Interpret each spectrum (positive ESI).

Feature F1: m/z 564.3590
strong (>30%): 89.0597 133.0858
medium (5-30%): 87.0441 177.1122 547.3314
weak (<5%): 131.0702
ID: Tentative: dodecaethylene glycol (C24H50O13, [M+NH4]+), OCCOCCOCCOCCOCCOCCOCCOCCOCCOCCOCCOCCO, or a close isomer. (Organic oxygen compounds / Organooxygen compounds). Elutes at 4.5 min.
Annotated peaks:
  87.0441 C4H7O2+
  89.0597 C4H9O2+
  131.0702 C6H11O3+
  177.1122 C8H17O4+
  547.3314 C24H51O13+ loss of NH3

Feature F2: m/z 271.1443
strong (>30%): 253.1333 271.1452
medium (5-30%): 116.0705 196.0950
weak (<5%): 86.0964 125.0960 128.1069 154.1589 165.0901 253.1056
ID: Best ion formula, uncertain: C16H19N2O2+. (p = 0.86). Elutes at 4.5 min.
Annotated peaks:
  86.0964 C5H12N+
  116.0705 C5H10NO2+
  125.0960 C8H13O+
  128.1069 C7H14NO+
  165.0901 C10H13O2+
  253.1333 C16H17N2O+ loss of H2O
  271.1452 precursor

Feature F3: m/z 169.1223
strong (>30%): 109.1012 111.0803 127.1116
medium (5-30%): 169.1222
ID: Ion formula C10H17O2+; adduct and structure open. (p = 1.00). Elutes at 4.6 min.
Annotated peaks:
  109.1012 C8H13+ loss of C2H4O2
  111.0803 C7H11O+ loss of C3H6O
  127.1116 C8H15O+ loss of C2H2O
  169.1222 precursor

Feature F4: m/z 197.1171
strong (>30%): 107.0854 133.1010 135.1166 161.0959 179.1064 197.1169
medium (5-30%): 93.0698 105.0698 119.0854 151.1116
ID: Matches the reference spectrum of Loliolide. Formula C11H16O3, ion [M+H]+, structure CC1(C)CC(O)CC2(C)OC(=O)C=C12. (Organoheterocyclic compounds > Benzofurans). Elutes at 4.6 min.
Annotated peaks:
  93.0698 C7H9+
  105.0698 C8H9+ loss of C3H8O3
  107.0854 C8H11+ loss of C3H6O3
  119.0854 C9H11+ loss of C2H6O3
  135.1166 C10H15+ loss of CH2O3
  151.1116 C10H15O+ loss of CH2O2
  161.0959 C11H13O+ loss of 2 H2O
  179.1064 C11H15O2+ loss of H2O
  197.1169 precursor

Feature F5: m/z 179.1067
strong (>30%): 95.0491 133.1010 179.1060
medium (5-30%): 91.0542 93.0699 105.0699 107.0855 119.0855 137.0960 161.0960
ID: Ion formula C11H15O2+; adduct and structure open. (p = 1.00). Elutes at 4.6 min.
Annotated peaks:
  91.0542 C7H7+ loss of C4H8O2
  93.0699 C7H9+ loss of C4H6O2
  95.0491 C6H7O+ loss of C5H8O
  105.0699 C8H9+ loss of C3H6O2
  107.0855 C8H11+ loss of C3H4O2
  119.0855 C9H11+ loss of C2H4O2
  137.0960 C9H13O+ loss of C2H2O
  161.0960 C11H13O+ loss of H2O
  179.1060 precursor

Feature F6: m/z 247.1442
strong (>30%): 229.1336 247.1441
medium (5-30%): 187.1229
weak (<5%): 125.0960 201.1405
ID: Ion formula C14H19N2O2+; adduct and structure open. Likely class: Benzimidazoles. (p = 1.00). Elutes at 4.6 min.
Annotated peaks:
  125.0960 C8H13O+
  187.1229 C12H15N2+ loss of C2H4O2
  229.1336 C14H17N2O+ loss of H2O
  247.1441 precursor

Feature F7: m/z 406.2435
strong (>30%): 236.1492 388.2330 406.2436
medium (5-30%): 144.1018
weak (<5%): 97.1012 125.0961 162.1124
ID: Likely formula C19H35NO8 ([M+H]+, ion C19H36NO8+). Likely class: Fatty Acyls. (p = 0.98). Elutes at 4.6 min.
Annotated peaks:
  125.0961 C8H13O+
  144.1018 C7H14NO2+
  236.1492 C10H22NO5+
  388.2330 C19H34NO7+ loss of H2O
  406.2436 precursor

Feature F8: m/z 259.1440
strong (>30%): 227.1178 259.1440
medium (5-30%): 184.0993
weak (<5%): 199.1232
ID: Likely formula C15H18N2O2 ([M+H]+, ion C15H19N2O2+). (p = 0.86). Elutes at 4.6 min.
Annotated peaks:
  227.1178 C14H15N2O+ loss of CH4O
  259.1440 precursor

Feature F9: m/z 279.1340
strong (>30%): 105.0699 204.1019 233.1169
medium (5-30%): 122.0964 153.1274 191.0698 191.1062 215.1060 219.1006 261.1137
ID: Likely formula C14H18N2O4 ([M+H]+, ion C14H19N2O4+). Likely class: Carboxylic acids and derivatives. (p = 0.98). Elutes at 4.7 min.
Annotated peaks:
  105.0699 C8H9+
  122.0964 C8H12N+
  153.1274 C10H17O+
  191.0698 C11H11O3+ loss of C3H8N2O
  191.1062 C12H15O2+ loss of C2H4N2O2
  204.1019 C12H14NO2+ loss of C2H5NO2
  219.1006 C13H15O3+ loss of CH4N2O
Structure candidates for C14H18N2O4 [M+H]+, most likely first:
  2-[[4-oxo-4-(2-phenylethylamino)butanoyl]amino]acetic acid, O=C(O)CNC(=O)CCC(=O)NCCc1ccccc1 (in silico) (21%)
  none of these (79%)

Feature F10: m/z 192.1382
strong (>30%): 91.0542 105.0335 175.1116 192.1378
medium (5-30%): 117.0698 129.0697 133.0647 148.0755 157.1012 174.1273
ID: Likely formula C12H17NO ([M+H]+, ion C12H18NO+). (p = 0.82). Elutes at 4.7 min.
Annotated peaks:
  91.0542 C7H7+
  105.0335 C7H5O+ loss of C5H13N
  117.0698 C9H9+ loss of C3H9NO
  129.0697 C10H9+ loss of C2H9NO
  133.0647 C9H9O+ loss of C3H9N
  148.0755 C9H10NO+ loss of C3H8
  157.1012 C12H13+ loss of H2O + NH3
  174.1273 C12H16N+ loss of H2O
  175.1116 C12H15O+ loss of NH3
  192.1378 precursor

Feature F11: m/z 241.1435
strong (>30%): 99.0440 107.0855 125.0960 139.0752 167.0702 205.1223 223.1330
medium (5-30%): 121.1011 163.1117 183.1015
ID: Likely formula C13H20O4 ([M+H]+, ion C13H21O4+). (p = 0.81). Elutes at 4.7 min.
Annotated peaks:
  99.0440 C5H7O2+
  107.0855 C8H11+
  125.0960 C8H13O+
  139.0752 C8H11O2+
  163.1117 C11H15O+ loss of C2H6O3
  167.0702 C9H11O3+ loss of C4H10O
  183.1015 C10H15O3+ loss of C3H6O
  205.1223 C13H17O2+ loss of 2 H2O
  223.1330 C13H19O3+ loss of H2O

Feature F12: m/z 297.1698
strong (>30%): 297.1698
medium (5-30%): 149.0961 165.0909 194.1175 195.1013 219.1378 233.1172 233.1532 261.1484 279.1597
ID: Ion formula C16H25O5+; adduct and structure open. (p = 1.00). Elutes at 4.7 min.
Annotated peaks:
  149.0961 C10H13O+
  165.0909 C10H13O2+
  195.1013 C11H15O3+
  219.1378 C14H19O2+ loss of C2H6O3
  233.1172 C14H17O3+ loss of C2H8O2
  233.1532 C15H21O2+ loss of CH2O2 + H2O
  261.1484 C16H21O3+ loss of 2 H2O
  279.1597 C16H23O4+ loss of H2O
  297.1698 precursor

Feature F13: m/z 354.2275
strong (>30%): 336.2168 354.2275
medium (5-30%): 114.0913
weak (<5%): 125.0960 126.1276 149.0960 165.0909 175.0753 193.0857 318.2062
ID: Likely formula C19H31NO5 ([M+H]+, ion C19H32NO5+). (p = 0.96). Elutes at 4.7 min.
Annotated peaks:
  114.0913 C6H12NO+
  125.0960 C8H13O+
  126.1276 C8H16N+
  149.0960 C10H13O+
  165.0909 C10H13O2+
  175.0753 C11H11O2+
  193.0857 C11H13O3+
  318.2062 C19H28NO3+ loss of 2 H2O
  336.2168 C19H30NO4+ loss of H2O
  354.2275 precursor

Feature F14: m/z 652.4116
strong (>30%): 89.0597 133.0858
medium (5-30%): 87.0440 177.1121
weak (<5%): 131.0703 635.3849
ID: [M+NH4]+ of C28H58O15. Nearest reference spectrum HO-PEG14-OH, OCCOCCOCCOCCOCCOCCOCCOCCOCCOCCOCCOCCOCCOCCO; the fit is partial, so an isomer is as likely. Elutes at 4.8 min.
Annotated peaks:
  87.0440 C4H7O2+
  89.0597 C4H9O2+
  131.0703 C6H11O3+
  177.1121 C8H17O4+
  635.3849 C28H59O15+ loss of NH3

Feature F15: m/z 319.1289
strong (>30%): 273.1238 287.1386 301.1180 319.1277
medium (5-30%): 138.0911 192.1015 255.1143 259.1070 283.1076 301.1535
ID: Likely formula C16H18N2O5 ([M+H]+, ion C16H19N2O5+). (p = 0.87). Elutes at 4.8 min.
Annotated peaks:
  138.0911 C8H12NO+
  192.1015 C11H14NO2+
  259.1070 C14H15N2O3+ loss of C2H4O2
  273.1238 C15H17N2O3+ loss of CH2O2
  283.1076 C16H15N2O3+ loss of 2 H2O
  301.1180 C16H17N2O4+ loss of H2O
  319.1277 precursor

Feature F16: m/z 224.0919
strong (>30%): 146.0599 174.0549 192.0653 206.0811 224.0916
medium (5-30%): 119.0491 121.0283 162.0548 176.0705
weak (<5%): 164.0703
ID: Likely formula C11H13NO4 ([M+H]+, ion C11H14NO4+). (p = 0.95). Elutes at 4.8 min.
Annotated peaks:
  119.0491 C8H7O+
  121.0283 C7H5O2+
  146.0599 C9H8NO+ loss of C2H6O3
  162.0548 C9H8NO2+ loss of C2H6O2
  174.0549 C10H8NO2+ loss of CH6O2
  176.0705 C10H10NO2+ loss of CH4O2
  192.0653 C10H10NO3+ loss of CH4O
  206.0811 C11H12NO3+ loss of H2O
  224.0916 precursor
Structure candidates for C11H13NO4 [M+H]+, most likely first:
  COC(=O)C1=CNC2OCC3(O)C=CC1C23 (23%)
  COC(=O)C(CO)N=Cc1ccc(O)cc1 (9%)
  COC(=O)C(CO)N=Cc1ccccc1O (5%)
  none of these (63%)

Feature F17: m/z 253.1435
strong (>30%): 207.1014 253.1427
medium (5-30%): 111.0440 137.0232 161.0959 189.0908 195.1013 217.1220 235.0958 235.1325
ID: Likely formula C14H20O4 ([M+H]+, ion C14H21O4+). (p = 0.87). Elutes at 4.8 min.
Annotated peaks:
  111.0440 C6H7O2+
  137.0232 C7H5O3+
  161.0959 C11H13O+ loss of C3H8O3
  189.0908 C12H13O2+ loss of C2H8O2
  195.1013 C11H15O3+ loss of C3H6O
  207.1014 C12H15O3+ loss of C2H6O
  217.1220 C14H17O2+ loss of 2 H2O
  235.1325 C14H19O3+ loss of H2O
  253.1427 precursor

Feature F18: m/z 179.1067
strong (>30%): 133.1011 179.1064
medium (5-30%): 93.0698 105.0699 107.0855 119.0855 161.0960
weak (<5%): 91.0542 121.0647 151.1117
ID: Ion formula C11H15O2+; adduct and structure open. May be an in-source fragment. (p = 1.00). Elutes at 5.0 min.
Annotated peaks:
  91.0542 C7H7+ loss of C4H8O2
  93.0698 C7H9+ loss of C4H6O2
  105.0699 C8H9+ loss of C3H6O2
  107.0855 C8H11+ loss of C3H4O2
  119.0855 C9H11+ loss of C2H4O2
  121.0647 C8H9O+ loss of C3H6O
  151.1117 C10H15O+ loss of CO
  161.0960 C11H13O+ loss of H2O
  179.1064 precursor

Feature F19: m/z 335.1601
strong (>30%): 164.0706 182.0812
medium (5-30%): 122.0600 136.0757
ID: Ion formula C17H23N2O5+; adduct and structure open. (p = 0.97). Elutes at 5.0 min.
Annotated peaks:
  122.0600 C7H8NO+
  136.0757 C8H10NO+
  164.0706 C9H10NO2+
  182.0812 C9H12NO3+
Structure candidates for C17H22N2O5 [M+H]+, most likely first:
  CC(=O)c1c(C)[nH]c(C(=O)N2CC3COCCC3(C(=O)O)C2)c1C (34%)
  none of these (66%)

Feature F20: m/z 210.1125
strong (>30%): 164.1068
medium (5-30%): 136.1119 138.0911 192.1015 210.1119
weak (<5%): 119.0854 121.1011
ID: Likely formula C11H15NO3 ([M+H]+, ion C11H16NO3+). (p = 0.87). Elutes at 5.0 min.
Annotated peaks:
  136.1119 C9H14N+ loss of C2H2O3
  138.0911 C8H12NO+ loss of C3H4O2
  164.1068 C10H14NO+ loss of CH2O2
  192.1015 C11H14NO2+ loss of H2O
  210.1119 precursor

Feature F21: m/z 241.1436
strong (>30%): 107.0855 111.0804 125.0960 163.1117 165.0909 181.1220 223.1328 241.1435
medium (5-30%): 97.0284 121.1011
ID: Likely formula C13H20O4 ([M+H]+, ion C13H21O4+). (p = 0.95). Elutes at 5.0 min.
Annotated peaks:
  97.0284 C5H5O2+
  107.0855 C8H11+
  111.0804 C7H11O+
  125.0960 C8H13O+
  163.1117 C11H15O+ loss of C2H6O3
  165.0909 C10H13O2+ loss of C3H8O2
  181.1220 C11H17O2+ loss of C2H4O2
  223.1328 C13H19O3+ loss of H2O
  241.1435 precursor

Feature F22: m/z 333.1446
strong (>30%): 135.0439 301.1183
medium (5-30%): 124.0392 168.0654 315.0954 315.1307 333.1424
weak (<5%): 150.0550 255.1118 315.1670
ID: Best ion formula, uncertain: C17H21N2O5+. (p = 0.79). Elutes at 5.0 min.
Annotated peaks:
  124.0392 C6H6NO2+
  135.0439 C8H7O2+
  150.0550 C8H8NO2+
  168.0654 C8H10NO3+
  255.1118 C15H15N2O2+ loss of C2H6O3
  301.1183 C16H17N2O4+ loss of CH4O
  333.1424 precursor

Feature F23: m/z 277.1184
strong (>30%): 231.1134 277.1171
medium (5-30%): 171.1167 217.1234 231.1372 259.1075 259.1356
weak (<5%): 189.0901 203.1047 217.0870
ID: Ion formula C14H17N2O4+; adduct and structure open. (p = 1.00). Elutes at 5.1 min.
Annotated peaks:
  171.1167 C13H15+
  189.0901 C12H13O2+ loss of C2H4N2O2
  231.1134 C13H15N2O2+ loss of CH2O2
  259.1075 C14H15N2O3+ loss of H2O
  277.1171 precursor

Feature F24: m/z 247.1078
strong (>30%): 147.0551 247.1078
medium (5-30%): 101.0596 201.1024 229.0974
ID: Likely formula C13H14N2O3 ([M+H]+, ion C13H15N2O3+). (p = 0.98). Elutes at 5.1 min.
Annotated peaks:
  101.0596 C5H9O2+
  147.0551 C8H7N2O+
  201.1024 C12H13N2O+ loss of CH2O2
  229.0974 C13H13N2O2+ loss of H2O
  247.1078 precursor
Structure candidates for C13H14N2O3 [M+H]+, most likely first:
  5-(4-oxoquinazolin-3-yl)pentanoic acid, O=C(O)CCCCn1cnc2ccccc2c1=O (6%)
  2,2-dimethyl-3-(4-oxoquinazolin-3-yl)propanoic acid, CC(C)(Cn1cnc2ccccc2c1=O)C(=O)O (4%)
  none of these (90%)

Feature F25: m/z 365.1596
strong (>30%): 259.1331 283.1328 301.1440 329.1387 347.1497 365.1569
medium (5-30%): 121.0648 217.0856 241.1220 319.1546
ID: Unknown. Elutes at 5.1 min.

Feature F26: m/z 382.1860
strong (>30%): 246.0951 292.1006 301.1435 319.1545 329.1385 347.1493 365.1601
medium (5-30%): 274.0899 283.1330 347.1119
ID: Likely formula C19H24O7 ([M+NH4]+, ion C19H28NO7+). (p = 0.99). Elutes at 5.1 min.
Annotated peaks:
  283.1330 C18H19O3+ loss of CH9NO4
  301.1435 C18H21O4+ loss of CH7NO3
  319.1545 C18H23O5+ loss of CH5NO2
  329.1385 C19H21O5+ loss of 2 H2O + NH3
  347.1493 C19H23O6+ loss of H2O + NH3
  365.1601 C19H25O7+ loss of NH3

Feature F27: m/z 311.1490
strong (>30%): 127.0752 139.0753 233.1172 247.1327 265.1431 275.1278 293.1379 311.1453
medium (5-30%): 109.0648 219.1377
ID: Not annotated. Elutes at 5.1 min.

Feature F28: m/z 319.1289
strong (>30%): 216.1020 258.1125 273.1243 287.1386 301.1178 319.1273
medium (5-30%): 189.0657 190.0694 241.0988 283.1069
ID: Ion formula C16H19N2O5+; adduct and structure open. (p = 0.98). Elutes at 5.1 min.
Annotated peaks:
  189.0657 C10H9N2O2+
  216.1020 C13H14NO2+
  258.1125 C15H16NO3+ loss of CH3NO2
  283.1069 C16H15N2O3+ loss of 2 H2O
  301.1178 C16H17N2O4+ loss of H2O
  319.1273 precursor

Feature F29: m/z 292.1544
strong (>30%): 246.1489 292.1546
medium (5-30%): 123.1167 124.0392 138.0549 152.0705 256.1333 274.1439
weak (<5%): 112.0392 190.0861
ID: Likely formula C16H21NO4 ([M+H]+, ion C16H22NO4+). (p = 0.98). Elutes at 5.2 min.
Annotated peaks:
  123.1167 C9H15+
  124.0392 C6H6NO2+
  138.0549 C7H8NO2+
  152.0705 C8H10NO2+
  246.1489 C15H20NO2+ loss of CH2O2
  256.1333 C16H18NO2+ loss of 2 H2O
  274.1439 C16H20NO3+ loss of H2O
  292.1546 precursor

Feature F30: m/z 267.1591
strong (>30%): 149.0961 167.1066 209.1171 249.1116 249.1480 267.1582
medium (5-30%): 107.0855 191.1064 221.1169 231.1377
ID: Ion formula C15H23O4+; adduct and structure open. (p = 1.00). Elutes at 5.2 min.
Annotated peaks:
  107.0855 C8H11+
  149.0961 C10H13O+
  167.1066 C10H15O2+
  191.1064 C12H15O2+ loss of C3H8O2
  209.1171 C12H17O3+ loss of C3H6O
  221.1169 C13H17O3+ loss of C2H6O
  231.1377 C15H19O2+ loss of 2 H2O
  249.1480 C15H21O3+ loss of H2O
  267.1582 precursor

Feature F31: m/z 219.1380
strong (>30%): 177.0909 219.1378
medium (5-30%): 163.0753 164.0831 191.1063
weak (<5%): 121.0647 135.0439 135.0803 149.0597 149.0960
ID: Ion formula C14H19O2+; adduct and structure open. (p = 0.99). Elutes at 5.2 min.
Annotated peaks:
  121.0647 C8H9O+ loss of C6H10O
  149.0597 C9H9O2+ loss of C5H10
  149.0960 C10H13O+ loss of C4H6O
  163.0753 C10H11O2+ loss of C4H8
  164.0831 C10H12O2+•
  177.0909 C11H13O2+ loss of C3H6
  191.1063 C12H15O2+ loss of C2H4
  219.1378 precursor
Structure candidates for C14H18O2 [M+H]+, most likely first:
  2,2,7,7-tetramethyl-3,6-dihydrofuro[3,2-g][1]benzofuran, CC1(C)Cc2ccc3c(c2O1)OC(C)(C)C3 (6%)
  3,8-dimethyl-2,3,4,7,8,9-hexahydropyrano[2,3-g]chromene, CC1COc2cc3c(cc2C1)OCC(C)C3 (5%)
  2,2-dimethyl-7-(2-methylprop-2-enoxy)-3H-1-benzofuran, C=C(C)COc1cccc2c1OC(C)(C)C2 (4%)
  none of these (85%)

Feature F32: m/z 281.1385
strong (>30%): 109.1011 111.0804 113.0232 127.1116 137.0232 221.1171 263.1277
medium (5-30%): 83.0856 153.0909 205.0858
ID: Likely formula C15H20O5 ([M+H]+, ion C15H21O5+). (p = 0.94). Elutes at 5.2 min.
Annotated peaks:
  83.0856 C6H11+
  109.1011 C8H13+
  111.0804 C7H11O+
  113.0232 C5H5O3+
  127.1116 C8H15O+
  137.0232 C7H5O3+
  153.0909 C9H13O2+
  205.0858 C12H13O3+ loss of C3H8O2
  221.1171 C13H17O3+ loss of C2H4O2
  263.1277 C15H19O4+ loss of H2O

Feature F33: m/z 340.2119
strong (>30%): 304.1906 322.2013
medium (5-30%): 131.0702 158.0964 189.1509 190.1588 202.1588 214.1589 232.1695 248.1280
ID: Likely formula C18H29NO5 ([M+H]+, ion C18H30NO5+). (p = 0.98). Elutes at 5.2 min.
Annotated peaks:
  131.0702 C6H11O3+
  158.0964 C11H12N+
  190.1588 C13H20N+
  202.1588 C14H20N+
  214.1589 C15H20N+
  232.1695 C15H22NO+
  304.1906 C18H26NO3+ loss of 2 H2O
  322.2013 C18H28NO4+ loss of H2O

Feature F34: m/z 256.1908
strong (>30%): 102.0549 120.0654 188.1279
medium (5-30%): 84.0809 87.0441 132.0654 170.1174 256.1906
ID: Ion formula C14H26NO3+; adduct and structure open. (p = 0.99). Elutes at 5.3 min.
Annotated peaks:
  84.0809 C5H10N+
  87.0441 C4H7O2+
  102.0549 C4H8NO2+
  120.0654 C4H10NO3+
  132.0654 C5H10NO3+
  170.1174 C9H16NO2+ loss of C5H10O
  188.1279 C9H18NO3+ loss of C5H8
  256.1906 precursor

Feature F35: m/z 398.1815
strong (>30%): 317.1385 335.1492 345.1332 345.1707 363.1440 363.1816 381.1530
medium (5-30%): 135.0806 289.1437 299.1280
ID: Likely formula C19H24O8 ([M+NH4]+, ion C19H28NO8+). (p = 0.94). Elutes at 5.3 min.
Annotated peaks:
  135.0806 C9H11O+
  289.1437 C17H21O4+
  299.1280 C18H19O4+ loss of CH9NO4
  317.1385 C18H21O5+ loss of CH7NO3
  335.1492 C18H23O6+ loss of CH5NO2
  345.1332 C19H21O6+ loss of 2 H2O + NH3
  363.1440 C19H23O7+ loss of H2O + NH3
  381.1530 C19H25O8+ loss of NH3

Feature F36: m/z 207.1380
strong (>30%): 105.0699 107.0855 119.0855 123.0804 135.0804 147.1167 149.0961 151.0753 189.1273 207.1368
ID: Ion formula C13H19O2+; adduct and structure open. (p = 1.00). Elutes at 5.3 min.
Annotated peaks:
  105.0699 C8H9+
  107.0855 C8H11+
  119.0855 C9H11+ loss of C4H8O2
  123.0804 C8H11O+ loss of C5H8O
  135.0804 C9H11O+ loss of C4H8O
  147.1167 C11H15+ loss of C2H4O2
  149.0961 C10H13O+ loss of C3H6O
  151.0753 C9H11O2+ loss of C4H8
  189.1273 C13H17O+ loss of H2O
  207.1368 precursor

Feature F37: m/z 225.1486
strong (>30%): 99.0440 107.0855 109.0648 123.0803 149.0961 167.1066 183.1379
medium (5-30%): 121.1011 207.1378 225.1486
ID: Likely formula C13H20O3 ([M+H]+, ion C13H21O3+). (p = 0.84). Elutes at 5.3 min.
Annotated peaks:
  99.0440 C5H7O2+
  107.0855 C8H11+
  109.0648 C7H9O+
  123.0803 C8H11O+
  149.0961 C10H13O+ loss of C3H8O2
  167.1066 C10H15O2+ loss of C3H6O
  183.1379 C11H19O2+ loss of C2H2O
  207.1378 C13H19O2+ loss of H2O
  225.1486 precursor

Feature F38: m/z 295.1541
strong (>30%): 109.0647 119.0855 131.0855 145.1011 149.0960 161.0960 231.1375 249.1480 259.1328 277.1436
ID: Not annotated. Elutes at 5.3 min.

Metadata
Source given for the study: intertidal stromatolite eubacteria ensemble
MS platform: Q Exactive
Preparation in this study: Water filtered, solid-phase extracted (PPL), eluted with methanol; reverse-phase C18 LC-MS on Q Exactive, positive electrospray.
Site: S8
Extract: methanol (100%)
Setting: stromatolite barrage pool
Material: pool water (dissolved organic matter)
Method: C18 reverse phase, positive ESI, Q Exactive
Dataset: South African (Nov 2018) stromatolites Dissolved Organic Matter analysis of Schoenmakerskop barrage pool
